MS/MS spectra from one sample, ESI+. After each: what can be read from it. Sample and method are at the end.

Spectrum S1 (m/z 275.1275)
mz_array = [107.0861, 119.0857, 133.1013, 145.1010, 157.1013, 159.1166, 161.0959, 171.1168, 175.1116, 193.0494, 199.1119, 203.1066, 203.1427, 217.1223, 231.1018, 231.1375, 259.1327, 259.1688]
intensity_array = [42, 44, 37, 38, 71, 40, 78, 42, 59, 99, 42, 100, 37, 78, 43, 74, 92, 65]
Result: Composition C16H19O4+; not identified further. Retention time: 20 s.

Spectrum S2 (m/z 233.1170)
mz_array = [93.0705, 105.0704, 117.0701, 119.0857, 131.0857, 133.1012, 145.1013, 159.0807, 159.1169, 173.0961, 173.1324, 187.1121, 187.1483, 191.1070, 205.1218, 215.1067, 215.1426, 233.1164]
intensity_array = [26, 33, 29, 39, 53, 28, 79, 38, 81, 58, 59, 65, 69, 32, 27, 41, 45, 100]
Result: Composition C14H17O3+; not identified further. Retention time: 27 s.

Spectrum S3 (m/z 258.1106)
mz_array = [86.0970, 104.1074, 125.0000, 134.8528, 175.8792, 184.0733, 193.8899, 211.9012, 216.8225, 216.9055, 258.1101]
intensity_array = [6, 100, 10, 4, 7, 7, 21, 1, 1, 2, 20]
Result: Composition C8H21NO6P+; not identified further. Retention time: 36 s.

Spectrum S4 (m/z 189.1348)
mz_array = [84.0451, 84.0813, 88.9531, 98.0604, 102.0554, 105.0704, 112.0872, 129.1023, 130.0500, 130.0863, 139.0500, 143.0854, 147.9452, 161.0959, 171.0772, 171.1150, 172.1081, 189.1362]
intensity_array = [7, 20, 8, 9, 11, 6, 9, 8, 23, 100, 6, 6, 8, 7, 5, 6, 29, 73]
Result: C7H17N4O2+; most likely C7H16N4O2 as [M+H]+. No structure assigned. Class: Carboxylic acids and derivatives. Retention time: 37 s.
Structure candidates for C7H16N4O2 [M+H]+, most likely first: Homoarginine, N=C(N)NCCCCC(N)C(=O)O: 0.14 | 5-(diaminomethylideneamino)-2-(methylamino)pentanoic acid, CNC(CCCN=C(N)N)C(=O)O: 0.05 | other: 0.81

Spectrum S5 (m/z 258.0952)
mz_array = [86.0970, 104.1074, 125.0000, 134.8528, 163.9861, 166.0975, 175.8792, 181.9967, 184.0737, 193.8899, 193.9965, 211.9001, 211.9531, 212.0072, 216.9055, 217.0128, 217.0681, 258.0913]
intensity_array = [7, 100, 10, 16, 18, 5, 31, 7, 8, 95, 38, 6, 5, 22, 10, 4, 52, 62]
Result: No confident match or formula. Retention time: 41 s.

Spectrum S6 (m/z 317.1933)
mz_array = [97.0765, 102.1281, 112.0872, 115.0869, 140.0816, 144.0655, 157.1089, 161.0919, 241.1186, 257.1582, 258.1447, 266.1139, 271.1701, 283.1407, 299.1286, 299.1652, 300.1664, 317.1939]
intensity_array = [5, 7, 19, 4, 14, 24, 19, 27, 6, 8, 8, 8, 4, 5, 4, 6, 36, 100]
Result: C12H25N6O4+; most likely C12H24N6O4 as [M+H]+. No structure assigned. Class: Carboxylic acids and derivatives. Retention time: 46 s.

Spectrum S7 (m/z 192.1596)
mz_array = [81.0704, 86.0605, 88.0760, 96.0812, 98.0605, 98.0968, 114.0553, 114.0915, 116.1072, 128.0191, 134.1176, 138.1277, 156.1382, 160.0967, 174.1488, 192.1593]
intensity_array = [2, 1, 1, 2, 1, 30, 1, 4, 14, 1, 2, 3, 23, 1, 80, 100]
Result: [M+H]+, C9H21NO3, CC(O)CN(CC(C)O)CC(C)O, Triisopropanolamine [level 2]. Retention time: 46 s.

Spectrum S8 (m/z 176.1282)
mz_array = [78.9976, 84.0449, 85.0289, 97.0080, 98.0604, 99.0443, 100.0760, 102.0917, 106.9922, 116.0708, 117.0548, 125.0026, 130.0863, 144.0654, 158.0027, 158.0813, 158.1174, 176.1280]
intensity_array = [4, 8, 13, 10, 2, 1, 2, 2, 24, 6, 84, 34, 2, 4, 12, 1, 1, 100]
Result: Composition C8H18NO3+; not identified further. Retention time: 47 s.
Structure candidates for C8H18NO3 [M]+, most likely first: [(2R)-2-hydroxy-4-methoxy-4-oxobutyl]-trimethylazanium, COC(=O)CC(O)C[N+](C)(C)C: 0.30 | other: 0.70

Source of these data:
Source given for the study: environmental samples
Acquired on: Q Exactive
Preparation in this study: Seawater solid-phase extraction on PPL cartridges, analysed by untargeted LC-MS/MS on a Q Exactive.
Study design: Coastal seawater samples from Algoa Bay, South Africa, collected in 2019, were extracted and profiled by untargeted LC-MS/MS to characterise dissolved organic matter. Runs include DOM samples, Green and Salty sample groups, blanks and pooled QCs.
Material: coastal sea water DOM
Extract: PPL solid-phase extraction
Dataset: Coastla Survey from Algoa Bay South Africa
